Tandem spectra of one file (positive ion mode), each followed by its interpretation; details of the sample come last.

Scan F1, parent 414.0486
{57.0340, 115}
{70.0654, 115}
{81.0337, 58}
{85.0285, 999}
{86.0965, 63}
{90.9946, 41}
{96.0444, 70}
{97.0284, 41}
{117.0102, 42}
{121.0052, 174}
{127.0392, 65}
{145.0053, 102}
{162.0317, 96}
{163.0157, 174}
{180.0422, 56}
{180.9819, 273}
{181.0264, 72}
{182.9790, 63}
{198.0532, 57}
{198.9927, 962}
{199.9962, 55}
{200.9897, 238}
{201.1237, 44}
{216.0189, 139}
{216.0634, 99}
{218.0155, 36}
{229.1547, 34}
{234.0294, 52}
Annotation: Ion formula C12H23Cl3NO8+; adduct and structure open. Retention time: 2.4 min.
Fragment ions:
m/z 234.0294 C6H14Cl2NO4+
m/z 216.0634 C6H15ClNO5+
m/z 216.0189 C6H12Cl2NO3+
m/z 198.9927 C6H9Cl2O3+
m/z 198.0532 C6H13ClNO4+
m/z 181.0264 C6H10ClO4+
m/z 180.9819 C6H7Cl2O2+
m/z 180.0422 C6H11ClNO3+
m/z 163.0157 C6H8ClO3+
m/z 162.0317 C6H9ClNO2+
m/z 145.0053 C6H6ClO2+
m/z 127.0392 C6H7O3+
m/z 121.0052 C4H6ClO2+
m/z 117.0102 C5H6ClO+
m/z 97.0284 C5H5O2+
m/z 90.9946 C3H4ClO+
m/z 85.0285 C4H5O2+
m/z 81.0337 C5H5O+
m/z 57.0340 C3H5O+

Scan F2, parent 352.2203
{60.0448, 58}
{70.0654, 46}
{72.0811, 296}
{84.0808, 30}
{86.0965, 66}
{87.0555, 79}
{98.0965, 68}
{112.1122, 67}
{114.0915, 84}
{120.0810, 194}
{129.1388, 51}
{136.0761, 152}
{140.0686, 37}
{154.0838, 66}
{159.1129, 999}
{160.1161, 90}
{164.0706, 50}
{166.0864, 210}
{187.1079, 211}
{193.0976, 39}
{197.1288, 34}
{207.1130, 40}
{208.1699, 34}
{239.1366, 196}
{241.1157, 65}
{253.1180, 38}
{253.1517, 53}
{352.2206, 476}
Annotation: Ion C16H31N3NaO4+, likely [M+Na]+ of C16H31N3O4; structure open. Retention time: 2.4 min.
Fragment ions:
m/z 352.2206 C16H31N3NaO4+ (precursor)
m/z 253.1517 C11H22N2NaO3+
m/z 241.1157 C9H18N2NaO4+
m/z 239.1366 C10H20N2NaO3+
m/z 187.1079 C8H15N2O3+
m/z 166.0864 C9H12NO2+
m/z 164.0706 C9H10NO2+
m/z 159.1129 C7H15N2O2+
m/z 154.0838 C6H13NNaO2+
m/z 136.0761 C8H10NO+
m/z 129.1388 C7H17N2+
m/z 120.0810 C8H10N+
m/z 114.0915 C6H12NO+
m/z 112.1122 C7H14N+
m/z 98.0965 C6H12N+
m/z 87.0555 C3H7N2O+
m/z 86.0965 C5H12N+
m/z 72.0811 C4H10N+
m/z 70.0654 C4H8N+
m/z 60.0448 C2H6NO+

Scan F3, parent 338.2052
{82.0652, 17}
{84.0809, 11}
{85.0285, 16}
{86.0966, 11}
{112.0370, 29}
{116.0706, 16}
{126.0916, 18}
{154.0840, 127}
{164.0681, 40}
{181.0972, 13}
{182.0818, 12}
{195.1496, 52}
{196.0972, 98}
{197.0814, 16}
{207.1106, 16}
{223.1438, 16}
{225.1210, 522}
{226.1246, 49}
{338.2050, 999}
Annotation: Ion C15H29N3NaO4+, likely [M+Na]+ of C15H29N3O4; structure open. Retention time: 2.6 min.
Fragment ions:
m/z 338.2050 C15H29N3NaO4+ (precursor)
m/z 225.1210 C9H18N2NaO3+
m/z 196.0972 C10H14NO3+
m/z 195.1496 C11H19N2O+
m/z 164.0681 C7H11NNaO2+
m/z 154.0840 C6H13NNaO2+
m/z 112.0370 C3H7NNaO2+

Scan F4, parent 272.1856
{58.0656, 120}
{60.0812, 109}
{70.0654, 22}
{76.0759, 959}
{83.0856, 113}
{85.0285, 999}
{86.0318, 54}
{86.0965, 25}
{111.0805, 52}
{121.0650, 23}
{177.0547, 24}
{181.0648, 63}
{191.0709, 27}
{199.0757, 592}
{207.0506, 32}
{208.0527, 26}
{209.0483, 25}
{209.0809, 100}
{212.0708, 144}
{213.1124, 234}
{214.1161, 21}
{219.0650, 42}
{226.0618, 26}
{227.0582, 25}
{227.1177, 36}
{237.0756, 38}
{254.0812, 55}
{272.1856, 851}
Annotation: Level 3: CAR 7:1 | C14H25NO4 | [M+H]+. Double-bond position and branching are not determined. Retention time: 2.7 min.
Fragment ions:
m/z 272.1856 C14H26NO4+ (precursor)
m/z 213.1124 C11H17O4+
m/z 111.0805 C7H11O+
m/z 85.0285 C4H5O2+
m/z 83.0856 C6H11+
m/z 76.0759 C3H10NO+
m/z 60.0812 C3H10N+
m/z 58.0656 C3H8N+

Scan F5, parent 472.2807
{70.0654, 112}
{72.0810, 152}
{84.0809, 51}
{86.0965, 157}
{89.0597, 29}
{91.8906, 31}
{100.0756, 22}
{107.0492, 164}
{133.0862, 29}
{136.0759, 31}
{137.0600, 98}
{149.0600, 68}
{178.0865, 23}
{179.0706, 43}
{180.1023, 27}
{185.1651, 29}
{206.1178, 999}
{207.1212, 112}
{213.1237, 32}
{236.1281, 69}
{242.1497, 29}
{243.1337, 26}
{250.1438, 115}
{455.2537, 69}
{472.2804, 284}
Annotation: Ion C26H38N3O5+, likely [M+H]+ of C26H37N3O5; structure open. Class: Phenols. Retention time: 2.7 min.
Possible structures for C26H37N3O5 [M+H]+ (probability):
0.18 COc1cc(CCC(=O)NCCCCNCCCNC(=O)CCc2ccc(O)cc2)ccc1O (in silico)
0.82 not listed
Fragment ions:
m/z 472.2804 C26H38N3O5+ (precursor)
m/z 455.2537 C26H35N2O5+
m/z 250.1438 C14H20NO3+
m/z 236.1281 C13H18NO3+
m/z 206.1178 C12H16NO2+
m/z 179.0706 C10H11O3+
m/z 149.0600 C9H9O2+
m/z 137.0600 C8H9O2+
m/z 107.0492 C7H7O+
m/z 86.0965 C5H12N+
m/z 84.0809 C5H10N+
m/z 72.0810 C4H10N+
m/z 70.0654 C4H8N+

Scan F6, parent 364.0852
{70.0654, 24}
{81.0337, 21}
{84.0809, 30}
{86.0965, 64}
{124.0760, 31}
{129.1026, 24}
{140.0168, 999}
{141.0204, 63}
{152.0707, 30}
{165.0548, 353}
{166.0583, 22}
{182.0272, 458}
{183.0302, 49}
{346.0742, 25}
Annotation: Ion C17H18NO6S+, likely [M+H]+ of C17H17NO6S; structure open. Retention time: 2.8 min.
Fragment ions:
m/z 182.0272 C8H8NO2S+
m/z 165.0548 C9H9O3+
m/z 140.0168 C6H6NOS+
m/z 86.0965 C5H12N+

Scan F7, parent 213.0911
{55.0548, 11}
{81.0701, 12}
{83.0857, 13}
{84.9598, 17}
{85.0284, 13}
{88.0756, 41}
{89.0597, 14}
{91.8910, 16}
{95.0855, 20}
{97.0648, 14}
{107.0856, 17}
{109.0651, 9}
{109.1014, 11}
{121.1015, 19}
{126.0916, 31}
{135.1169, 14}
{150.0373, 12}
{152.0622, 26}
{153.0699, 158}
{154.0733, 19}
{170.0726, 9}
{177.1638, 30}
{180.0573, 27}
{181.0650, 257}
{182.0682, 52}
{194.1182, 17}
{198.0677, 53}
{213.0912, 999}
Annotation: Ion formula C14H13O2+; adduct and structure open. Retention time: 3.0 min.
Fragment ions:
m/z 213.0912 C14H13O2+ (precursor)
m/z 198.0677 C13H10O2+•
m/z 181.0650 C13H9O+
m/z 180.0573 C13H8O+•
m/z 153.0699 C12H9+
m/z 152.0622 C12H8+•
m/z 97.0648 C6H9O+
m/z 85.0284 C4H5O2+
m/z 81.0701 C6H9+
m/z 55.0548 C4H7+

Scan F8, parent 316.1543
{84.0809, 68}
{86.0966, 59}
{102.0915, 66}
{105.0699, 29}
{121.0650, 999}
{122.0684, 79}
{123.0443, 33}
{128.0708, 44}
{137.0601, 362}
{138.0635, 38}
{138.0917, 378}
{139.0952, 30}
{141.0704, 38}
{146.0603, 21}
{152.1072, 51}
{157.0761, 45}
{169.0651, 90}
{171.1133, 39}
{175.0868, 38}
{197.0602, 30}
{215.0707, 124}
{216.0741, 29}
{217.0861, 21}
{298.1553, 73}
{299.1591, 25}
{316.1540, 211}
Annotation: Ion C18H22NO4+, likely [M+H]+ of C18H21NO4; structure open. Class: Phenols. Retention time: 3.2 min.
Possible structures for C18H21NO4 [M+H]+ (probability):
0.45 n-dihydroferuloyltyramine, COc1cc(CCC(=O)NCCc2ccc(O)cc2)ccc1O
0.55 not listed
Fragment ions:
m/z 316.1540 C18H22NO4+ (precursor)
m/z 215.0707 C13H11O3+
m/z 169.0651 C12H9O+
m/z 152.1072 C9H14NO+
m/z 138.0917 C8H12NO+
m/z 137.0601 C8H9O2+
m/z 128.0708 C6H10NO2+
m/z 121.0650 C8H9O+
m/z 102.0915 C5H12NO+
m/z 86.0966 C5H12N+
m/z 84.0809 C5H10N+

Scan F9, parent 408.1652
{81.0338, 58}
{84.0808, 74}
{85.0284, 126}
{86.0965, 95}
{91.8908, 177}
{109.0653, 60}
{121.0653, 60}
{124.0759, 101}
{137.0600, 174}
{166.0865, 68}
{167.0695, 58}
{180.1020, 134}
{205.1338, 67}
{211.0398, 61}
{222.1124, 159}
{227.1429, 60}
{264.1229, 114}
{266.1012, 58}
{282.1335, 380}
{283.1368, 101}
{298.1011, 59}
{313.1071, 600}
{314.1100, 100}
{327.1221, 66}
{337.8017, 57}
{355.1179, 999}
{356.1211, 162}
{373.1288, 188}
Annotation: Ion formula C20H26NO8+; adduct and structure open. Retention time: 3.3 min.
Fragment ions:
m/z 373.1288 C20H21O7+
m/z 355.1179 C20H19O6+
m/z 327.1221 C19H19O5+
m/z 313.1071 C18H17O5+
m/z 282.1335 C14H20NO5+
m/z 264.1229 C14H18NO4+
m/z 227.1429 C16H19O+
m/z 222.1124 C12H16NO3+
m/z 211.0398 C13H7O3+
m/z 180.1020 C10H14NO2+
m/z 166.0865 C9H12NO2+
m/z 137.0600 C8H9O2+
m/z 121.0653 C8H9O+
m/z 109.0653 C7H9O+
m/z 85.0284 C4H5O2+
m/z 81.0338 C5H5O+

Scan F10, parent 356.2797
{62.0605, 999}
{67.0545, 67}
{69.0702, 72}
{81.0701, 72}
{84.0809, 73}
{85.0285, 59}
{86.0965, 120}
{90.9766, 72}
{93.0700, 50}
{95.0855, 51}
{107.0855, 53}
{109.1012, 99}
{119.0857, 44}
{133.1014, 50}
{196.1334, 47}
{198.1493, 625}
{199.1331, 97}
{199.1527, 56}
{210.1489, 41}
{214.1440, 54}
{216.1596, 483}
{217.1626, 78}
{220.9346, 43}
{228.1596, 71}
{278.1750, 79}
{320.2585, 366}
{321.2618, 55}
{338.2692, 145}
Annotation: Ion C20H38NO4+, likely [M+H]+ of C20H37NO4; structure open. Retention time: 3.5 min.
Fragment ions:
m/z 338.2692 C20H36NO3+
m/z 320.2585 C20H34NO2+
m/z 228.1596 C12H22NO3+
m/z 216.1596 C11H22NO3+
m/z 214.1440 C11H20NO3+
m/z 210.1489 C12H20NO2+
m/z 199.1331 C11H19O3+
m/z 198.1493 C11H20NO2+
m/z 196.1334 C11H18NO2+
m/z 133.1014 C10H13+
m/z 119.0857 C9H11+
m/z 109.1012 C8H13+
m/z 107.0855 C8H11+
m/z 95.0855 C7H11+
m/z 93.0700 C7H9+
m/z 86.0965 C5H12N+
m/z 85.0285 C4H5O2+
m/z 84.0809 C5H10N+
m/z 81.0701 C6H9+
m/z 69.0702 C5H9+
m/z 67.0545 C5H7+
m/z 62.0605 C2H8NO+

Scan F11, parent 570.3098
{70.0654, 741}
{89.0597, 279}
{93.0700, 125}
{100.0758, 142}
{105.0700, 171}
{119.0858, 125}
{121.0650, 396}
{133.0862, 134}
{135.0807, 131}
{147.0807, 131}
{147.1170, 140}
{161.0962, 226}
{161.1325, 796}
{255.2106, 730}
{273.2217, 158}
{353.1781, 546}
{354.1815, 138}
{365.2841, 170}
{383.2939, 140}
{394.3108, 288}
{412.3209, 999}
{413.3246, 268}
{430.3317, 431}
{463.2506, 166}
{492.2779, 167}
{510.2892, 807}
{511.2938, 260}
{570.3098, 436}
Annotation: Ion C29H48NO8S+, likely [M+H]+ of C29H47NO8S; structure open. Retention time: 3.5 min.
Fragment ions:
m/z 570.3098 C29H48NO8S+ (precursor)
m/z 510.2892 C27H44NO6S+
m/z 492.2779 C27H42NO5S+
m/z 463.2506 C26H39O5S+
m/z 430.3317 C27H44NO3+
m/z 412.3209 C27H42NO2+
m/z 394.3108 C27H40NO+
m/z 383.2939 C26H39O2+
m/z 365.2841 C26H37O+
m/z 353.1781 C19H29O4S+
m/z 273.2217 C19H29O+
m/z 255.2106 C19H27+
m/z 161.1325 C12H17+
m/z 161.0962 C11H13O+
m/z 147.1170 C11H15+
m/z 147.0807 C10H11O+
m/z 135.0807 C9H11O+
m/z 121.0650 C8H9O+
m/z 119.0858 C9H11+
m/z 105.0700 C8H9+
m/z 100.0758 C5H10NO+
m/z 93.0700 C7H9+
m/z 70.0654 C4H8N+

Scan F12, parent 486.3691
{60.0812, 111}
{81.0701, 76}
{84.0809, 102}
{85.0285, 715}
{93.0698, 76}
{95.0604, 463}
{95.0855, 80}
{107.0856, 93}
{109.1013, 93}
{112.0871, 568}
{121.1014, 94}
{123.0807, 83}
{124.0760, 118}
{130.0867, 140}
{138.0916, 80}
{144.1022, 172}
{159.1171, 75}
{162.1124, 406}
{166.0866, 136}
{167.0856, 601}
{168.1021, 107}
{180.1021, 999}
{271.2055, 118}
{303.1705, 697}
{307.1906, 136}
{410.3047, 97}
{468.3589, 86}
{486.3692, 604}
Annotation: Best ion formula, uncertain: C29H48N3O3+. Retention time: 3.5 min.
Fragment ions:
m/z 486.3692 C29H48N3O3+ (precursor)
m/z 468.3589 C29H46N3O2+
m/z 410.3047 C27H40NO2+
m/z 303.1705 C17H23N2O3+
m/z 271.2055 C19H27O+
m/z 180.1021 C10H14NO2+
m/z 168.1021 C9H14NO2+
m/z 167.0856 C13H11+
m/z 166.0866 C9H12NO2+
m/z 162.1124 C7H16NO3+
m/z 159.1171 C12H15+
m/z 144.1022 C7H14NO2+
m/z 138.0916 C8H12NO+
m/z 130.0867 C6H12NO2+
m/z 124.0760 C7H10NO+
m/z 123.0807 C8H11O+
m/z 121.1014 C9H13+
m/z 112.0871 C5H10N3+
m/z 109.1013 C8H13+
m/z 107.0856 C8H11+
m/z 95.0855 C7H11+
m/z 95.0604 C5H7N2+
m/z 93.0698 C7H9+
m/z 85.0285 C4H5O2+
m/z 84.0809 C5H10N+
m/z 81.0701 C6H9+
m/z 60.0812 C3H10N+

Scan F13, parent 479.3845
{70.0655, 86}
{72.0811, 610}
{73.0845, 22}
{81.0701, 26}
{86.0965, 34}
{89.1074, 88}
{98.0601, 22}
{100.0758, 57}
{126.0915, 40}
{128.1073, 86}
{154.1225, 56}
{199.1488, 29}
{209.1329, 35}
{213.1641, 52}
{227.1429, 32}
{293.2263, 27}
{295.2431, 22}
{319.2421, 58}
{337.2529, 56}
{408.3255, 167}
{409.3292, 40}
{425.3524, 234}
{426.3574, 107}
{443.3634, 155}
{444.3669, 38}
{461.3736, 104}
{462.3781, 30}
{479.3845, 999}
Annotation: [M+H]+ of C28H50N2O4. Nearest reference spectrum Putrescine-CA, CC(CCC(=O)NCCCCN)C1CCC2C3C(O)CC4CC(O)CCC4(C)C3CC(O)C12C; the fit is partial, so an isomer is as likely. Retention time: 3.6 min.
Fragment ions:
m/z 479.3845 C28H51N2O4+ (precursor)
m/z 461.3736 C28H49N2O3+
m/z 443.3634 C28H47N2O2+
m/z 425.3524 C28H45N2O+
m/z 408.3255 C28H42NO+
m/z 227.1429 C16H19O+
m/z 213.1641 C16H21+
m/z 209.1329 C16H17+
m/z 199.1488 C15H19+
m/z 154.1225 C9H16NO+
m/z 128.1073 C7H14NO+
m/z 126.0915 C7H12NO+
m/z 100.0758 C5H10NO+
m/z 89.1074 C4H13N2+
m/z 72.0811 C4H10N+

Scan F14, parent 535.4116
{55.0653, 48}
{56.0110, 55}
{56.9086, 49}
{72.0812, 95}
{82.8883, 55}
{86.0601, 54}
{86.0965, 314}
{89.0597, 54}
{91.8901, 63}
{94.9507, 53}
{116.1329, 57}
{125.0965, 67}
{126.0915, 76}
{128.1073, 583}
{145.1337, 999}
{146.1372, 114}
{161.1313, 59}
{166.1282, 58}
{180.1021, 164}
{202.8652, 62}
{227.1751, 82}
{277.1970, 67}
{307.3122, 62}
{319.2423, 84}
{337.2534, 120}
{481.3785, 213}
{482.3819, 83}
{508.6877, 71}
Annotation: Ion formula C31H55N2O5+; adduct and structure open. Retention time: 3.6 min.
Fragment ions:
m/z 481.3785 C31H49N2O2+
m/z 307.3122 C20H39N2+
m/z 227.1751 C12H23N2O2+
m/z 180.1021 C10H14NO2+
m/z 145.1337 C7H17N2O+
m/z 128.1073 C7H14NO+
m/z 126.0915 C7H12NO+
m/z 125.0965 C8H13O+
m/z 86.0965 C5H12N+
m/z 86.0601 C4H8NO+
m/z 72.0812 C4H10N+

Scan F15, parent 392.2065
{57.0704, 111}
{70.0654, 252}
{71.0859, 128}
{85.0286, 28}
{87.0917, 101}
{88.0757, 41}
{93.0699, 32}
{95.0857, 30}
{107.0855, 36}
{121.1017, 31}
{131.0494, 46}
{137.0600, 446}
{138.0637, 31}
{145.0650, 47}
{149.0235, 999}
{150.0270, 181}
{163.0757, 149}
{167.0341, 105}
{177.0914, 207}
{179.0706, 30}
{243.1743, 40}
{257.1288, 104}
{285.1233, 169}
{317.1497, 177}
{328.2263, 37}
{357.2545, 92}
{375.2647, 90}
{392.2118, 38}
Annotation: Ion formula C21H30NO6+; adduct and structure open. Retention time: 3.7 min.
Fragment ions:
m/z 392.2118 C21H30NO6+ (precursor)
m/z 177.0914 C11H13O2+
m/z 167.0341 C8H7O4+
m/z 163.0757 C10H11O2+
m/z 149.0235 C8H5O3+
m/z 145.0650 C10H9O+
m/z 137.0600 C8H9O2+
m/z 131.0494 C9H7O+
m/z 71.0859 C5H11+
m/z 57.0704 C4H9+

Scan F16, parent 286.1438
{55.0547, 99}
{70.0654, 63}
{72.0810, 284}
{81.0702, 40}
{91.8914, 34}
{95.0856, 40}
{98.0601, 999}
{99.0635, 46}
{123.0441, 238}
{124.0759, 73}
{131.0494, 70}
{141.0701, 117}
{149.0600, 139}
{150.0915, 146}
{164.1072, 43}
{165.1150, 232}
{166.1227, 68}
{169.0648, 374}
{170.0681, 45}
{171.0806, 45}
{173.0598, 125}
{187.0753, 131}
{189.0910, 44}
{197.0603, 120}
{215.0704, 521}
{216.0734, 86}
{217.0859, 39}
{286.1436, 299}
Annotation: Ion C17H20NO3+, likely [M+H]+ of C17H19NO3; structure open. Retention time: 3.7 min.
Possible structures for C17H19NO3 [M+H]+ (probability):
0.17 O=C(C=CC=CC=Cc1ccc(O)c(O)c1)N1CCCC1 (in silico)
0.83 not listed
Fragment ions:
m/z 286.1436 C17H20NO3+ (precursor)
m/z 215.0704 C13H11O3+
m/z 197.0603 C13H9O2+
m/z 189.0910 C12H13O2+
m/z 187.0753 C12H11O2+
m/z 173.0598 C11H9O2+
m/z 171.0806 C12H11O+
m/z 169.0648 C12H9O+
m/z 166.1227 C10H16NO+
m/z 165.1150 C10H15NO+•
m/z 164.1072 C10H14NO+
m/z 150.0915 C9H12NO+
m/z 149.0600 C9H9O2+
m/z 141.0701 C11H9+
m/z 131.0494 C9H7O+
m/z 124.0759 C7H10NO+
m/z 123.0441 C7H7O2+
m/z 98.0601 C5H8NO+
m/z 72.0810 C4H10N+
m/z 70.0654 C4H8N+
m/z 55.0547 C4H7+

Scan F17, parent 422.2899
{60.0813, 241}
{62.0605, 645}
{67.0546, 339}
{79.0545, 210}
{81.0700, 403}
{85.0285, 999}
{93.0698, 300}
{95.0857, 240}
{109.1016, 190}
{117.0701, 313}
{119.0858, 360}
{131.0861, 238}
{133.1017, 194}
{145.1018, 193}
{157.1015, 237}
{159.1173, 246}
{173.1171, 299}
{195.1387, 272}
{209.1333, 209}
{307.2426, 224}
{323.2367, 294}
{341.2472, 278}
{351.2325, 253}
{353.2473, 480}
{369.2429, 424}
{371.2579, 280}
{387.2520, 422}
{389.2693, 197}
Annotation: Fragments are those of a acylcarnitine. Mass fits CAR 17:4;O, C24H39NO5, as [M+H]+. Only the carbons, unsaturation and extra oxygens of the chain are known. Retention time: 3.7 min.
Fragment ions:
m/z 387.2520 C24H35O4+
m/z 369.2429 C24H33O3+
m/z 351.2325 C24H31O2+
m/z 341.2472 C23H33O2+
m/z 323.2367 C23H31O+
m/z 307.2426 C23H31+
m/z 209.1333 C16H17+
m/z 195.1387 C12H19O2+
m/z 173.1171 C9H17O3+
m/z 159.1173 C12H15+
m/z 157.1015 C12H13+
m/z 145.1018 C11H13+
m/z 133.1017 C10H13+
m/z 131.0861 C10H11+
m/z 119.0858 C9H11+
m/z 117.0701 C9H9+
m/z 109.1016 C8H13+
m/z 95.0857 C7H11+
m/z 93.0698 C7H9+
m/z 85.0285 C4H5O2+
m/z 81.0700 C6H9+
m/z 79.0545 C6H7+
m/z 67.0546 C5H7+
m/z 62.0605 C2H8NO+
m/z 60.0813 C3H10N+

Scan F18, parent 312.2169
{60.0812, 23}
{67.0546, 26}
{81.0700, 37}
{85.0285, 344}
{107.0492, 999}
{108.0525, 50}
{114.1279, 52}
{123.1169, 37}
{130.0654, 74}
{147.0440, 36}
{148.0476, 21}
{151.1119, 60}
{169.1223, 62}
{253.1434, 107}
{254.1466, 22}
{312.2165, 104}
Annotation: Ion formula C17H30NO4+; adduct and structure open. Retention time: 3.8 min.
Fragment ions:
m/z 312.2165 C17H30NO4+ (precursor)
m/z 253.1434 C14H21O4+
m/z 169.1223 C10H17O2+
m/z 151.1119 C10H15O+
m/z 130.0654 C9H8N+
m/z 114.1279 C7H16N+
m/z 107.0492 C7H7O+
m/z 85.0285 C4H5O2+

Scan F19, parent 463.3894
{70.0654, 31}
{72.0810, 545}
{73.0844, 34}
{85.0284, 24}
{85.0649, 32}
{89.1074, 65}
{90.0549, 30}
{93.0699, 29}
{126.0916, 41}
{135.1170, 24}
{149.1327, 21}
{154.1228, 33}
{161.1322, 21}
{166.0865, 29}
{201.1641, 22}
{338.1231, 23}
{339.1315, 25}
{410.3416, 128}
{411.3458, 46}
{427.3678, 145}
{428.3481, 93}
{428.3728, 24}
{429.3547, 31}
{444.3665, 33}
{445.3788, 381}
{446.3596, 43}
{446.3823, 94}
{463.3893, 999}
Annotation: Ion C28H51N2O3+, likely [M+H]+ of C28H50N2O3; structure open. Class: Steroids and steroid derivatives. Retention time: 3.8 min.
Fragment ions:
m/z 463.3893 C28H51N2O3+ (precursor)
m/z 445.3788 C28H49N2O2+
m/z 427.3678 C28H47N2O+
m/z 410.3416 C28H44NO+
m/z 201.1641 C15H21+
m/z 166.0865 C9H12NO2+
m/z 154.1228 C9H16NO+
m/z 135.1170 C10H15+
m/z 126.0916 C7H12NO+
m/z 93.0699 C7H9+
m/z 90.0549 C3H8NO2+
m/z 89.1074 C4H13N2+
m/z 85.0649 C5H9O+
m/z 85.0284 C4H5O2+
m/z 72.0810 C4H10N+
m/z 70.0654 C4H8N+

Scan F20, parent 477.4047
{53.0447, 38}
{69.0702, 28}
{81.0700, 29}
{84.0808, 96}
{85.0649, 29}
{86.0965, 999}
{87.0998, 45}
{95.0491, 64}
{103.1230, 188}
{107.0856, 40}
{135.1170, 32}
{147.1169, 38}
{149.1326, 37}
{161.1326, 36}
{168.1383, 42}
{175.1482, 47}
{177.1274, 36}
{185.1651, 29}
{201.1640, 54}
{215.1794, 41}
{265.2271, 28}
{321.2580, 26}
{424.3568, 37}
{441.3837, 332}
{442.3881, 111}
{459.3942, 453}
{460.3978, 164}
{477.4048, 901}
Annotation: Ion C29H53N2O3+, likely [M+H]+ of C29H52N2O3; structure open. Retention time: 3.9 min.
Possible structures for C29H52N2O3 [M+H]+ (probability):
0.10 CC(CCC(=O)NCCCCCN)C1CCC2C3CC(O)C4CC(O)CCC4(C)C3CCC12C (in silico)
0.05 CC(CCC(=O)NCCCN(C)C)C1CCC2C3CCC4CC(O)CCC4(C)C3CC(O)C12C
0.85 not listed
Fragment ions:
m/z 477.4048 C29H53N2O3+ (precursor)
m/z 459.3942 C29H51N2O2+
m/z 441.3837 C29H49N2O+
m/z 215.1794 C16H23+
m/z 201.1640 C15H21+
m/z 175.1482 C13H19+
m/z 168.1383 C10H18NO+
m/z 107.0856 C8H11+
m/z 103.1230 C5H15N2+
m/z 95.0491 C6H7O+
m/z 86.0965 C5H12N+
m/z 84.0808 C5H10N+

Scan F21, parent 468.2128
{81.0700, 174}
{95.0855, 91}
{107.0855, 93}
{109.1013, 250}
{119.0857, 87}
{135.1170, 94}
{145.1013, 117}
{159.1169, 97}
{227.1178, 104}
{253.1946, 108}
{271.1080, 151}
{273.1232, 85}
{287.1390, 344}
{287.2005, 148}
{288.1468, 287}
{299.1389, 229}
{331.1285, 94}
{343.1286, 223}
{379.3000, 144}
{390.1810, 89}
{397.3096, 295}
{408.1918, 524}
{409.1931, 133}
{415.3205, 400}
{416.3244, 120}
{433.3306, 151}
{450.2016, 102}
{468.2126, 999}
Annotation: Ion C25H30N3O6+, likely [M+H]+ of C25H29N3O6; structure open. Retention time: 3.9 min.
Fragment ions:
m/z 468.2126 C25H30N3O6+ (precursor)
m/z 450.2016 C25H28N3O5+
m/z 408.1918 C23H26N3O4+
m/z 390.1810 C23H24N3O3+
m/z 343.1286 C18H19N2O5+
m/z 331.1285 C17H19N2O5+
m/z 299.1389 C17H19N2O3+
m/z 288.1468 C16H20N2O3+•
m/z 287.2005 C19H27O2+
m/z 287.1390 C16H19N2O3+
m/z 273.1232 C15H17N2O3+
m/z 271.1080 C15H15N2O3+
m/z 253.1946 C19H25+
m/z 227.1178 C14H15N2O+
m/z 159.1169 C12H15+
m/z 145.1013 C11H13+
m/z 135.1170 C10H15+
m/z 119.0857 C9H11+
m/z 109.1013 C8H13+
m/z 107.0855 C8H11+
m/z 95.0855 C7H11+
m/z 81.0700 C6H9+

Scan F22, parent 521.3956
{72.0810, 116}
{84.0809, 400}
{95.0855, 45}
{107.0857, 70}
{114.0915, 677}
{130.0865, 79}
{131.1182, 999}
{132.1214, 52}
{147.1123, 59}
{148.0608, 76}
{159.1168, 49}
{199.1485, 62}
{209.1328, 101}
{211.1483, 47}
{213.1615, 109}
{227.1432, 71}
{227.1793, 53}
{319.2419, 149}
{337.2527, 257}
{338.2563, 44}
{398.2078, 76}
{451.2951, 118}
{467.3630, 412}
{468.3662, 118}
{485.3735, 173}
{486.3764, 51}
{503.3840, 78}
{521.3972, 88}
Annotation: Ion C30H53N2O5+, likely [M+H]+ of C30H52N2O5; structure open. Retention time: 3.9 min.
Fragment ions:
m/z 521.3972 C30H53N2O5+ (precursor)
m/z 503.3840 C30H51N2O4+
m/z 485.3735 C30H49N2O3+
m/z 467.3630 C30H47N2O2+
m/z 227.1793 C17H23+
m/z 227.1432 C16H19O+
m/z 211.1483 C16H19+
m/z 209.1328 C16H17+
m/z 199.1485 C15H19+
m/z 159.1168 C12H15+
m/z 148.0608 C5H10NO4+
m/z 147.1123 C6H15N2O2+
m/z 131.1182 C6H15N2O+
m/z 130.0865 C6H12NO2+
m/z 114.0915 C6H12NO+
m/z 107.0857 C8H11+
m/z 95.0855 C7H11+
m/z 84.0809 C5H10N+
m/z 72.0810 C4H10N+

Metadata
Sample origin: Homo sapiens
Instrument: Q Exactive
Preparation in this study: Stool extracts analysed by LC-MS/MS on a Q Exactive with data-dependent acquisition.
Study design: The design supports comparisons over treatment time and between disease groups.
Sample metadata: time: week 2; material: feces; clinical group: ulcerative colitis
Project: Untargeted Metabolomics Samples UCSD
